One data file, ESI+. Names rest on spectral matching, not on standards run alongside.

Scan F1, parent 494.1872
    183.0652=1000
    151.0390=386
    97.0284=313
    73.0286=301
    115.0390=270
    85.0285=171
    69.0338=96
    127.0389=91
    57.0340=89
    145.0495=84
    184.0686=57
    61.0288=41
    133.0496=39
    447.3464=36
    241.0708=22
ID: Ion C20H32NO13+, likely [M+NH4]+ of C20H28O13; structure open. Retention time: 66 s.
Candidates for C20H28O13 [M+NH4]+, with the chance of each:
  21% COC(=O)c1ccc(OC2OC(COC3OCC(O)C(O)C3O)C(O)C(O)C2O)c(OC)c1 (in silico)
  8% Primulaverin, COC(=O)c1cc(OC)ccc1OC1OC(COC2OCC(O)C(O)C2O)C(O)C(O)C1O
  6% Primeverin, COC(=O)c1ccc(OC)cc1OC1OC(COC2OCC(O)C(O)C2O)C(O)C(O)C1O
  65% none of these
Peak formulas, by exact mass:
  m/z 57.0340 C3H5O+
  m/z 61.0288 C2H5O2+
  m/z 69.0338 C4H5O+
  m/z 73.0286 C3H5O2+
  m/z 85.0285 C4H5O2+
  m/z 97.0284 C5H5O2+
  m/z 115.0390 C5H7O3+
  m/z 127.0389 C6H7O3+
  m/z 145.0495 C6H9O4+
  m/z 151.0390 C8H7O3+
  m/z 183.0652 C9H11O4+

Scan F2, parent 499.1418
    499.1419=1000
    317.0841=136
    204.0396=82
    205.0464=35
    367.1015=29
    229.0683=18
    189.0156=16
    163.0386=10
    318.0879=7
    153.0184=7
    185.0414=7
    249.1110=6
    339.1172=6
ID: Ion C20H28NaO13+, likely [M+Na]+ of C20H28O13; structure open. Retention time: 69 s.
Peak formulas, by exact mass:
  m/z 153.0184 C7H5O4+
  m/z 163.0386 C9H7O3+
  m/z 185.0414 C6H10NaO5+
  m/z 189.0156 C8H6NaO4+
  m/z 204.0396 C9H9NaO4+•
  m/z 205.0464 C9H10NaO4+
  m/z 229.0683 C8H14NaO6+
  m/z 317.0841 C11H18NaO9+
  m/z 499.1419 C20H28NaO13+ (precursor)

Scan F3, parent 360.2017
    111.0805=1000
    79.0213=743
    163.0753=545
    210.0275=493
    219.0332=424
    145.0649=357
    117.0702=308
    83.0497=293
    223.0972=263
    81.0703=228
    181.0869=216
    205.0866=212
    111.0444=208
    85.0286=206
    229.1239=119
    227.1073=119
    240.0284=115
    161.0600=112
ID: The ion is C17H30NO7+. Retention time: 70 s.
Peak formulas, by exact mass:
  m/z 81.0703 C6H9+
  m/z 83.0497 C5H7O+
  m/z 85.0286 C4H5O2+
  m/z 111.0444 C6H7O2+
  m/z 111.0805 C7H11O+
  m/z 117.0702 C9H9+
  m/z 145.0649 C10H9O+
  m/z 161.0600 C10H9O2+
  m/z 163.0753 C10H11O2+
  m/z 181.0869 C10H13O3+
  m/z 227.1073 C15H15O2+

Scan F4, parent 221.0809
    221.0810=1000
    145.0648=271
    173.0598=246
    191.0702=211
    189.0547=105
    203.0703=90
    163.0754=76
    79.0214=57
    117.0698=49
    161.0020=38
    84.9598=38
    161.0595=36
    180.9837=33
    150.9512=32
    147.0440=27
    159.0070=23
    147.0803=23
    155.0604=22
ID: The ion is C12H13O4+. Retention time: 70 s.
Peak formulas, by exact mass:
  m/z 117.0698 C9H9+
  m/z 145.0648 C10H9O+ loss of C2H4O3
  m/z 147.0440 C9H7O2+ loss of C3H6O2
  m/z 147.0803 C10H11O+ loss of C2H2O3
  m/z 161.0595 C10H9O2+ loss of C2H4O2
  m/z 163.0754 C10H11O2+ loss of C2H2O2
  m/z 173.0598 C11H9O2+ loss of CH4O2
  m/z 189.0547 C11H9O3+ loss of CH4O
  m/z 191.0702 C11H11O3+ loss of CH2O
  m/z 203.0703 C12H11O3+ loss of H2O
  m/z 221.0810 C12H13O4+ (precursor)

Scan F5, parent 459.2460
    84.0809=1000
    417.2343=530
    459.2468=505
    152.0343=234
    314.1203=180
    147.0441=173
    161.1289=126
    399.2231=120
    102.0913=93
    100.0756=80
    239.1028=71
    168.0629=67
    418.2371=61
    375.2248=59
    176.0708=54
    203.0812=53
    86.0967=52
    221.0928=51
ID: The ion is C20H35N4O8+. Retention time: 71 s.
Peak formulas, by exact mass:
  m/z 84.0809 C5H10N+
  m/z 86.0967 C5H12N+
  m/z 100.0756 C5H10NO+
  m/z 102.0913 C5H12NO+
  m/z 147.0441 C9H7O2+
  m/z 152.0343 C7H6NO3+
  m/z 161.1289 C7H17N2O2+
  m/z 176.0708 C10H10NO2+
  m/z 203.0812 C11H11N2O2+
  m/z 221.0928 C11H13N2O3+
  m/z 239.1028 C11H15N2O4+
  m/z 375.2248 C16H31N4O6+ loss of C4H4O2
  m/z 399.2231 C18H31N4O6+ loss of C2H4O2
  m/z 417.2343 C18H33N4O7+ loss of C2H2O
  m/z 459.2468 C20H35N4O8+ (precursor)

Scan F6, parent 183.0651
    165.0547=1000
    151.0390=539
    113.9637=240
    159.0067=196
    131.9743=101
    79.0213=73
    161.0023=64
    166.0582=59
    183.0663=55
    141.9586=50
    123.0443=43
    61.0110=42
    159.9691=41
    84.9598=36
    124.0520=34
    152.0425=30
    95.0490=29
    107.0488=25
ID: Ion C9H11O4+, likely [M+H]+ of C9H10O4; structure open. Retention time: 73 s.
Peak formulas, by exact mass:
  m/z 123.0443 C7H7O2+ loss of C2H4O2
  m/z 151.0390 C8H7O3+ loss of CH4O
  m/z 165.0547 C9H9O3+ loss of H2O
  m/z 183.0663 C9H11O4+ (precursor)

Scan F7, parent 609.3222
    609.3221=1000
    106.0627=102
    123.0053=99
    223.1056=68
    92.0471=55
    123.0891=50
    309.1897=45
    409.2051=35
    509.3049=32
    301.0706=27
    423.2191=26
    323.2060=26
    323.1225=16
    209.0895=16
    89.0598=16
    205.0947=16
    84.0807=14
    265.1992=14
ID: Neutral formula C26H46N6O9 ([M+Na]+); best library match desmethylenylnocardamine, SMILES O=C1CCC(=O)N(O)CCCCCNC(=O)CCC(=O)N(O)CCCCNC(=O)CCC(=O)N(O)CCCCCN1. Retention time: 75 s.
Peak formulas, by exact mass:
  m/z 84.0807 C5H10N+
  m/z 92.0471 C4H7NNa+
  m/z 106.0627 C5H9NNa+
  m/z 123.0053 C4H4NaO3+
  m/z 123.0891 C5H12N2Na+
  m/z 205.0947 C9H14N2NaO2+
  m/z 209.0895 C8H14N2NaO3+
  m/z 223.1056 C9H16N2NaO3+
  m/z 509.3049 C22H42N6NaO6+
  m/z 609.3221 C26H46N6NaO9+ (precursor)

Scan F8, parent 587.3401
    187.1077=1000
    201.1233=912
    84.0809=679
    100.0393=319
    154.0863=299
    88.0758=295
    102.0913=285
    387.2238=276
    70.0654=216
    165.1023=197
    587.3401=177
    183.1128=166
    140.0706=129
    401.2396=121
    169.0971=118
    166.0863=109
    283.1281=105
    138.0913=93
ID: C26H46N6O9, seen as [M+H]+. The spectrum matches desmethylenylnocardamine, O=C1CCC(=O)N(O)CCCCCNC(=O)CCC(=O)N(O)CCCCNC(=O)CCC(=O)N(O)CCCCCN1 (MSI level 2). A positional isomer or stereoisomer could give the same spectrum. Retention time: 76 s.
Peak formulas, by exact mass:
  m/z 70.0654 C4H8N+
  m/z 84.0809 C5H10N+
  m/z 88.0758 C4H10NO+
  m/z 100.0393 C4H6NO2+
  m/z 102.0913 C5H12NO+
  m/z 138.0913 C8H12NO+
  m/z 140.0706 C7H10NO2+
  m/z 154.0863 C8H12NO2+
  m/z 165.1023 C9H13N2O+
  m/z 166.0863 C9H12NO2+
  m/z 169.0971 C8H13N2O2+
  m/z 183.1128 C9H15N2O2+
  m/z 187.1077 C8H15N2O3+
  m/z 201.1233 C9H17N2O3+
  m/z 283.1281 C13H19N2O5+
  m/z 387.2238 C17H31N4O6+
  m/z 401.2396 C18H33N4O6+
  m/z 587.3401 C26H47N6O9+ (precursor)

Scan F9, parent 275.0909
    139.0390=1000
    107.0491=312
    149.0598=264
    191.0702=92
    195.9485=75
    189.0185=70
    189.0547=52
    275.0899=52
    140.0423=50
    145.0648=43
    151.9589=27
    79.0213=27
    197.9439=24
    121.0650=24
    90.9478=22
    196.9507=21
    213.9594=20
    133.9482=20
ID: [M+H]+ of C15H14O5. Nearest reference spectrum Afzelechin, Oc1ccc(C2Oc3cc(O)cc(O)c3CC2O)cc1; the fit is partial, so an isomer is as likely. (Flavonoids). Retention time: 76 s.
Peak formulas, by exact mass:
  m/z 107.0491 C7H7O+
  m/z 121.0650 C8H9O+
  m/z 139.0390 C7H7O3+
  m/z 145.0648 C10H9O+
  m/z 149.0598 C9H9O2+
  m/z 191.0702 C11H11O3+ loss of C4H4O2
  m/z 275.0899 C15H15O5+ (precursor)

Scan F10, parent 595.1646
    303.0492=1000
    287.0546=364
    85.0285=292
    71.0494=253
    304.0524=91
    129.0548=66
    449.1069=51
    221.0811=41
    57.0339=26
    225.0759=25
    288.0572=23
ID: Quercetin-3,7-O-alpha-L-dirhamnopyranoside, C27H30O15, [M+H]+, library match (level 2). SMILES CC1OC(Oc2cc(O)c3c(=O)c(OC4OC(C)C(O)C(O)C4O)c(-c4ccc(O)c(O)c4)oc3c2)C(O)C(O)C1O Isomers are not excluded. Compound class: Flavonoids. Retention time: 77 s.
Peak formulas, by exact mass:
  m/z 57.0339 C3H5O+
  m/z 71.0494 C4H7O+
  m/z 85.0285 C4H5O2+
  m/z 129.0548 C6H9O3+
  m/z 287.0546 C15H11O6+
  m/z 303.0492 C15H11O7+

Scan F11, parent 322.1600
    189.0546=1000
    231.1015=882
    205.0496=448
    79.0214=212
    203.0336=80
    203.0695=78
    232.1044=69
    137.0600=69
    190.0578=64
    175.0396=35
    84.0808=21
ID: Not annotated. Retention time: 78 s.

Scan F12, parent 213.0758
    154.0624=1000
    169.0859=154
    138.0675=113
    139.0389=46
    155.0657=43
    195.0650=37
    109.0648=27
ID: [M+H]+, C10H12O5, O(C)c1c(OC)cc(C(=O)O)cc1OC, 3,4,5-Trimethoxybenzoic acid [level 2]. Class: Benzenoids > Benzene and substituted derivatives. Retention time: 79 s.
Peak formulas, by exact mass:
  m/z 109.0648 C7H9O+
  m/z 138.0675 C8H10O2+•
  m/z 139.0389 C7H7O3+ loss of C3H6O2
  m/z 154.0624 C8H10O3+•
  m/z 169.0859 C9H13O3+ loss of CO2
  m/z 195.0650 C10H11O4+ loss of H2O

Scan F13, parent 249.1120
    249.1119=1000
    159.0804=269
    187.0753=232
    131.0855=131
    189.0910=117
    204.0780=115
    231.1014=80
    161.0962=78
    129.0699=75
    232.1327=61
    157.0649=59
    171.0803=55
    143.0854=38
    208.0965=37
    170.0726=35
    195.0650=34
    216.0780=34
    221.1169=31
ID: The ion is C14H17O4+. Retention time: 79 s.
Peak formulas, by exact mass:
  m/z 129.0699 C10H9+
  m/z 131.0855 C10H11+
  m/z 143.0854 C11H11+
  m/z 157.0649 C11H9O+ loss of C3H8O3
  m/z 159.0804 C11H11O+ loss of C3H6O3
  m/z 161.0962 C11H13O+ loss of C3H4O3
  m/z 170.0726 C12H10O+•
  m/z 171.0803 C12H11O+ loss of C2H6O3
  m/z 187.0753 C12H11O2+ loss of C2H6O2
  m/z 189.0910 C12H13O2+ loss of C2H4O2
  m/z 195.0650 C10H11O4+ loss of C4H6
  m/z 204.0780 C12H12O3+•
  m/z 216.0780 C13H12O3+•
  m/z 221.1169 C13H17O3+ loss of CO
  m/z 231.1014 C14H15O3+ loss of H2O
  m/z 249.1119 C14H17O4+ (precursor)

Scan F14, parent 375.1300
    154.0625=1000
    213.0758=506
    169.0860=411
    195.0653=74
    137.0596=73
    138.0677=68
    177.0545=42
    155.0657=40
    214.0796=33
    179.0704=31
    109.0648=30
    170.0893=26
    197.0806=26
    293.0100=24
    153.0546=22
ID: Putatively 1-O-(3,4,5-Trimethoxybenzoyl)-b-D-glucopyranoside (C16H22O10, [M+H]+): COc1cc(C(=O)OC2OC(CO)C(O)C(O)C2O)cc(OC)c1OC No standard was run, so an isomer is possible. Belongs to Phenylpropanoids and polyketides / Tannins. Retention time: 80 s.
Peak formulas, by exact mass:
  m/z 137.0596 C8H9O2+
  m/z 153.0546 C8H9O3+
  m/z 154.0625 C8H10O3+•
  m/z 169.0860 C9H13O3+
  m/z 195.0653 C10H11O4+
  m/z 213.0758 C10H13O5+

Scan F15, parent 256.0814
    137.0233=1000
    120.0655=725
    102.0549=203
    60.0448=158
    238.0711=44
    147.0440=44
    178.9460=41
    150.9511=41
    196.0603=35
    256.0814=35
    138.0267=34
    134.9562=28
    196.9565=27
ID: Putatively methyl 2-[(2,3-dihydroxybenzoyl)amino]-3-hydroxypropanoate (C11H13NO6, [M+H]+): COC(=O)C(CO)N=C(O)c1cccc(O)c1O. Retention time: 80 s.
Peak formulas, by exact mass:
  m/z 60.0448 C2H6NO+
  m/z 102.0549 C4H8NO2+
  m/z 120.0655 C4H10NO3+
  m/z 137.0233 C7H5O3+
  m/z 238.0711 C11H12NO5+ loss of H2O
  m/z 256.0814 C11H14NO6+ (precursor)

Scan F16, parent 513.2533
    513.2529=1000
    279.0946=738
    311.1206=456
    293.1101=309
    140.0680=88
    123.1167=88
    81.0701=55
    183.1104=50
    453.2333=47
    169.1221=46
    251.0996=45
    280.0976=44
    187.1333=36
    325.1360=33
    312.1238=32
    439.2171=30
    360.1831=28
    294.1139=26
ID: Ion C21H38N4NaO9+, likely [M+Na]+ of C21H38N4O9; structure open. Class: Fatty Acyls. Retention time: 81 s.
Candidates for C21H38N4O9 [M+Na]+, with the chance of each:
  18% COC(=O)C(O)(CC(=O)NCCCCCN(O)C(C)=O)CC(=O)NCCCCCN(O)C(C)=O (in silico)
  82% none of these
Peak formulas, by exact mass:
  m/z 81.0701 C6H9+
  m/z 123.1167 C9H15+
  m/z 140.0680 C5H11NNaO2+
  m/z 169.1221 C10H17O2+
  m/z 183.1104 C7H16N2NaO2+
  m/z 187.1333 C10H19O3+
  m/z 513.2529 C21H38N4NaO9+ (precursor)

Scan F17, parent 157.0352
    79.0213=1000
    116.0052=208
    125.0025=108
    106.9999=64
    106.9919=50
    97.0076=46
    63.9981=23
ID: The ion is C4H13O2S2+. Retention time: 87 s.
Peak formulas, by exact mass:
  m/z 79.0213 C2H7OS+ loss of C2H6OS

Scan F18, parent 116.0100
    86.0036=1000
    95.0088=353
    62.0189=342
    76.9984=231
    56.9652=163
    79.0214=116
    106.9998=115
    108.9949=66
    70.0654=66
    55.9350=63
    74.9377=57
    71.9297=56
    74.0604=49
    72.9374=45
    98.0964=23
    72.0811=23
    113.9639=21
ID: Unknown. Retention time: 89 s.

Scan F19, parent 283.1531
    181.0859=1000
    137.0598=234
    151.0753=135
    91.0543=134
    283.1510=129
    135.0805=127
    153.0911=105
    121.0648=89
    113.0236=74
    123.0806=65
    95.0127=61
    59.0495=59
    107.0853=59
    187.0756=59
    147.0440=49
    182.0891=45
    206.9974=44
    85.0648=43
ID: The ion is C15H23O5+. Retention time: 90 s.
Peak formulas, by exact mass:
  m/z 59.0495 C3H7O+
  m/z 85.0648 C5H9O+
  m/z 91.0543 C7H7+
  m/z 95.0127 C5H3O2+
  m/z 107.0853 C8H11+
  m/z 113.0236 C5H5O3+
  m/z 121.0648 C8H9O+
  m/z 123.0806 C8H11O+
  m/z 135.0805 C9H11O+
  m/z 137.0598 C8H9O2+
  m/z 147.0440 C9H7O2+
  m/z 151.0753 C9H11O2+
  m/z 153.0911 C9H13O2+
  m/z 181.0859 C10H13O3+
  m/z 187.0756 C12H11O2+ loss of C3H12O3
  m/z 283.1510 C15H23O5+ (precursor)

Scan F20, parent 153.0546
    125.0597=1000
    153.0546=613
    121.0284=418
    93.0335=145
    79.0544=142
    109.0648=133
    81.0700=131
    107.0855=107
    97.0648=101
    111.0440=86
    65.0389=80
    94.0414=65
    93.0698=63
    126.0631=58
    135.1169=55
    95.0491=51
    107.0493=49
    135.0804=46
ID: The ion is C8H9O3+. Retention time: 90 s.
Peak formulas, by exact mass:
  m/z 65.0389 C5H5+ loss of C3H4O3
  m/z 79.0544 C6H7+ loss of C2H2O3
  m/z 81.0700 C6H9+ loss of C2O3
  m/z 93.0335 C6H5O+ loss of C2H4O2
  m/z 95.0491 C6H7O+ loss of C2H2O2
  m/z 97.0648 C6H9O+ loss of C2O2
  m/z 107.0493 C7H7O+ loss of CH2O2
  m/z 109.0648 C7H9O+ loss of CO2
  m/z 111.0440 C6H7O2+ loss of C2H2O
  m/z 121.0284 C7H5O2+ loss of CH4O
  m/z 125.0597 C7H9O2+ loss of CO
  m/z 153.0546 C8H9O3+ (precursor)

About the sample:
Mass spectrometer: Q-Exactive plus
Study design: Standard mixtures (NIH and NIST sets) were measured at several concentrations with different Q-Exactive LC-MS settings to develop the MassFuser tool. Blanks and a QC mix are included.
Sample: material: NIH standard mixture; method: MS1 resolution 17K, TOP8; run type: standard; dose: concentration level 1
Data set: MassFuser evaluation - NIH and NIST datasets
